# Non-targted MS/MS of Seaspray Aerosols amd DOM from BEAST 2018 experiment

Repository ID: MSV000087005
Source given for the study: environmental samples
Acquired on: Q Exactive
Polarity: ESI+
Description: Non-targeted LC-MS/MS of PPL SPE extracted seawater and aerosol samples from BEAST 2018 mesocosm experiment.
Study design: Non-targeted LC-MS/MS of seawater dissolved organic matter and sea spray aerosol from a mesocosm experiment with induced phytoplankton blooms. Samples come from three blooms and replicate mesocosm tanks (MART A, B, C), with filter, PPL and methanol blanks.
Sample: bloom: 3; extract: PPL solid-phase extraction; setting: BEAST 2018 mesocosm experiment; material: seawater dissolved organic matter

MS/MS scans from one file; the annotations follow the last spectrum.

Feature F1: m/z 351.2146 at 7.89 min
83.0851[0.262] [C6H11+] 93.0693[0.296] [C7H9+] 99.0434[0.258] [C5H7O2+] 107.0847[0.218] [C8H11+] 121.0642[0.614] [C8H9O+] 137.0590[0.280] [C8H9O2+] 147.0801[0.206] [C10H11O+] 333.1659[0.188] 333.2039[0.323] [C20H29O4+ (H2O lost)] 351.2145[1.000] [C20H31O5+ precursor]
Feature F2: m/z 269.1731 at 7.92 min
107.0849[0.083] [C8H11+] 121.0640[0.338] [C8H9O+] 135.0797[0.082] [C9H11O+] 165.1264[0.130] [C11H17O+] 177.0903[0.087] 191.1417[0.161] [C13H19O+ (C2H6O3 lost)] 195.1003[0.384] [C11H15O3+ (C4H10O lost)] 209.1523[1.000] [C13H21O2+ (C2H4O2 lost)] 251.1626[0.449] [C15H23O3+ (H2O lost)] 269.1728[0.090] [C15H25O4+ precursor]
Feature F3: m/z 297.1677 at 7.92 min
109.0642[0.286] [C7H9O+] 187.1107[0.600] [C13H15O+] 193.1211[1.000] [C12H17O2+] 205.1206[0.283] [C13H17O2+ (C3H8O3 lost)] 219.1366[0.438] [C14H19O2+ (C2H6O3 lost)] 232.9268[0.375] 233.1160[0.368] [C14H17O3+ (C2H8O2 lost)] 250.9374[0.357] 261.1469[0.437] [C16H21O3+ (2 H2O lost)] 265.1419[0.328] [C15H21O4+ (CH4O lost)]
Feature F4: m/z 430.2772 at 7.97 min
83.0851[0.164] [C6H11+] 89.0592[0.193] [C4H9O2+] 97.1006[0.301] [C7H13+] 121.0640[0.469] [C8H9O+] 125.0953[0.130] [C8H13O+] 143.1058[0.248] [C8H15O2+] 165.0900[0.602] [C10H13O2+] 169.1213[0.310] [C10H17O2+] 271.1510[0.176] 395.2405[1.000] [C22H35O6+ (H2O + NH3 lost)]
Feature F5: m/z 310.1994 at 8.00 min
136.0749[0.070] [C8H10NO+] 150.0906[0.067] [C9H12NO+] 179.0689[0.110] [C10H11O3+] 187.1105[0.066] 260.1638[0.073] [C16H22NO2+ (CH6O2 lost)] 278.1735[0.296] [C16H24NO3+ (CH4O lost)] 292.1891[1.000] [C17H26NO3+ (H2O lost)] 293.1361[0.078] 293.1735[0.079] [C17H25O4+ (NH3 lost)] 310.2002[0.379] [C17H28NO4+ precursor]
Feature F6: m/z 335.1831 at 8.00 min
93.0693[0.095] [C7H9+] 105.0694[0.094] [C8H9+] 133.1004[0.091] [C10H13+] 145.1002[0.101] [C11H13+] 151.0747[0.118] [C9H11O2+] 173.0955[0.095] [C12H13O+] 247.0951[0.156] [C14H15O4+ (C5H12O lost)] 303.1571[1.000] [C18H23O4+ (CH4O lost)] 317.1729[0.111] [C19H25O4+ (H2O lost)] 335.1825[0.791] [C19H27O5+ precursor]
Feature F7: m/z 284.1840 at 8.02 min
83.0851[0.234] [C6H11+] 107.0485[0.713] [C7H7O+] 167.0693[1.000] [C9H11O3+] 179.0690[0.106] 193.0848[0.665] 207.1005[0.490] [C12H15O3+ (C3H11NO lost)] 208.1035[0.124] 238.1252[0.159] 249.1471[0.219] [C15H21O3+ (H2O + NH3 lost)] 252.1308[0.104]
Feature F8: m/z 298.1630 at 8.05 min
97.0642[0.067] [C6H9O+] 107.0485[0.620] [C7H7O+] 115.0747[0.078] [C6H11O2+] 135.0435[0.064] [C8H7O2+] 161.0951[0.054] [C11H13O+] 167.0693[0.402] [C9H11O3+] 193.0484[0.305] 221.1160[1.000] [C13H17O3+ (C2H7NO2 lost)] 263.1262[0.277] [C15H19O4+ (H2O + NH3 lost)] 298.1626[0.156] [C15H24NO5+ precursor]
Feature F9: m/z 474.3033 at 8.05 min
83.0851[0.475] [C6H11+] 89.0592[0.738] [C4H9O2+] 97.1007[0.258] [C7H13+] 121.0641[0.597] [C8H9O+] 133.0851[0.656] [C6H13O3+] 143.1060[0.267] [C8H15O2+] 165.0901[0.354] [C10H13O2+] 169.1212[0.490] [C10H17O2+] 209.1159[0.405] [C12H17O3+] 439.2664[1.000] [C24H39O7+ (H2O + NH3 lost)]
Feature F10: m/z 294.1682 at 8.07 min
120.0800[1.000] [C8H10N+] 121.0639[0.023] 163.0742[0.026] 180.1007[0.352] [C10H14NO2+] 234.1474[0.111] [C14H20NO2+ (C2H4O2 lost)]
Feature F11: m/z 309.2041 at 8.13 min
109.1006[0.454] [C8H13+] 121.0640[0.035] 127.1109[1.000] [C8H15O+] 147.0795[0.030] 161.0951[0.042] [C11H13O+] 183.1005[0.031] 187.1106[0.031] 203.1419[0.057] [C14H19O+] 229.1575[0.028] 291.1937[0.273] [C18H27O3+ (H2O lost)]
Feature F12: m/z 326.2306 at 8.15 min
109.1006[0.324] [C8H13+] 121.0641[0.029] 127.1110[1.000] [C8H15O+] 161.0952[0.025] 183.1005[0.049] [C10H15O3+] 187.1108[0.024] 203.1419[0.050] 229.1576[0.025] 291.1938[0.489] [C18H27O3+ (H2O + NH3 lost)] 309.2034[0.050] [C18H29O4+ (NH3 lost)]
Feature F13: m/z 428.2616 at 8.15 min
83.0489[0.267] [C5H7O+] 95.0486[0.290] [C6H7O+] 95.0850[0.195] [C7H11+] 109.0642[0.269] [C7H9O+] 123.0797[0.161] [C8H11O+] 139.1108[0.159] [C9H15O+] 157.0851[0.223] [C8H13O3+] 165.0902[1.000] [C10H13O2+] 197.1160[0.646] [C11H17O3+] 214.1426[0.140] [C11H20NO3+]
Feature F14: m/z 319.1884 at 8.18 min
95.0847[0.119] [C7H11+] 109.1006[0.237] [C8H13+] 137.0954[0.183] [C9H13O+] 173.0952[0.122] [C12H13O+] 231.1003[0.266] [C14H15O3+ (C5H12O lost)] 257.1522[1.000] [C17H21O2+ (C2H6O2 lost)] 277.1778[0.223] [C17H25O3+ (C2H2O lost)] 287.1623[0.115] [C18H23O3+ (CH4O lost)] 301.1780[0.114] [C19H25O3+ (H2O lost)] 319.1881[0.484] [C19H27O4+ precursor]
Feature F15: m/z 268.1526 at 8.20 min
85.0644[0.277] [C5H9O+] 107.0485[0.270] [C7H7O+] 131.0847[0.067] [C10H11+] 135.0432[0.057] [C8H7O2+] 149.0953[0.146] [C10H13O+] 167.0693[0.179] [C9H11O3+] 191.1055[0.211] [C12H15O2+ (C2H7NO2 lost)] 209.1160[0.307] [C12H17O3+ (C2H5NO lost)] 233.1524[0.058] 251.1264[1.000] [C14H19O4+ (NH3 lost)]
Feature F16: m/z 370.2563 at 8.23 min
89.0592[0.060] 109.1005[0.329] [C8H13+] 121.0641[0.044] [C8H9O+] 127.1109[1.000] [C8H15O+] 133.0850[0.048] 227.1263[0.047] [C12H19O4+] 229.1573[0.053] 273.1831[0.042] [C18H25O2+ (C2H11NO3 lost)] 335.2196[0.320] [C20H31O4+ (H2O + NH3 lost)] 353.2302[0.054] [C20H33O5+ (NH3 lost)]
Feature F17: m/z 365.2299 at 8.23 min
89.0592[0.224] 93.0693[0.275] [C7H9+] 97.1006[0.285] [C7H13+] 99.0434[0.600] [C5H7O2+] 121.0640[0.923] [C8H9O+] 139.1110[0.368] [C9H15O+] 165.0902[0.225] [C10H13O2+] 183.1369[0.207] [C11H19O2+] 347.2204[0.234] [C21H31O4+ (H2O lost)] 365.2301[1.000] [C21H33O5+ precursor]
Feature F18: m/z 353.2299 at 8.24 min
89.0592[0.073] 109.1005[0.417] [C8H13+] 121.0640[0.061] [C8H9O+] 127.1110[1.000] [C8H15O+] 133.0851[0.056] 165.0901[0.039] 187.1109[0.038] 229.1574[0.059] 273.1830[0.035] 335.2197[0.173] [C20H31O4+ (H2O lost)]
Feature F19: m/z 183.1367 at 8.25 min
81.0695[0.048] [C6H9+] 95.0849[0.051] [C7H11+ (C4H8O2 lost)] 99.0798[1.000] [C6H11O+ (C5H8O lost)] 109.1005[0.129] [C8H13+ (C3H6O2 lost)] 113.9630[0.131] 131.9734[0.077] 137.1316[0.029] 141.9577[0.026] 159.9682[0.042] 183.1369[0.081] [C11H19O2+ precursor]
Feature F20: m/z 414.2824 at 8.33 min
89.0592[0.105] 109.1006[0.358] [C8H13+] 121.0639[0.073] [C8H9O+] 127.1110[1.000] [C8H15O+] 133.0851[0.070] 229.1572[0.071] 273.1832[0.062] 291.1935[0.052] 379.2459[0.202] [C22H35O5+ (H2O + NH3 lost)] 397.2562[0.075] [C22H37O6+ (NH3 lost)]

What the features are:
F1 (351.2146): Ion formula C20H31O5+; adduct and structure open.
F2 (269.1731): Ion C15H25O4+, likely [M+H]+ of C15H24O4; structure open.
F3 (297.1677): Ion C16H25O5+, likely [M+H]+ of C16H24O5; structure open.
F4 (430.2772): Ion C22H40NO7+, likely [M+NH4]+ of C22H36O7; structure open.
F5 (310.1994): Ion formula C17H28NO4+; adduct and structure open.
F6 (335.1831): Ion formula C19H27O5+; adduct and structure open.
F7 (284.1840): Ion C15H26NO4+, likely [M+NH4]+ of C15H22O4; structure open.
F8 (298.1630): Ion C15H24NO5+, likely [M+NH4]+ of C15H20O5; structure open.
F9 (474.3033): Ion C24H44NO8+, likely [M+NH4]+ of C24H40O8; structure open.
F10 (294.1682): Ion formula C16H24NO4+; adduct and structure open. Likely class: Carboxylic acids and derivatives.
F11 (309.2041): Ion formula C18H29O4+; adduct and structure open.
F12 (326.2306): Ion formula C18H32NO4+; adduct and structure open.
F13 (428.2616): Ion formula C22H38NO7+; adduct and structure open.
F14 (319.1884): Ion formula C19H27O4+; adduct and structure open.
F15 (268.1526): Ion C14H22NO4+, likely [M+NH4]+ of C14H18O4; structure open.
F16 (370.2563): Ion formula C20H36NO5+; adduct and structure open.
F17 (365.2299): Ion formula C21H33O5+; adduct and structure open.
F18 (353.2299): Ion formula C20H33O5+; adduct and structure open.
F19 (183.1367): Ion formula C11H19O2+; adduct and structure open.
F20 (414.2824): Ion C22H40NO6+, likely [M+NH4]+ of C22H36O6; structure open.
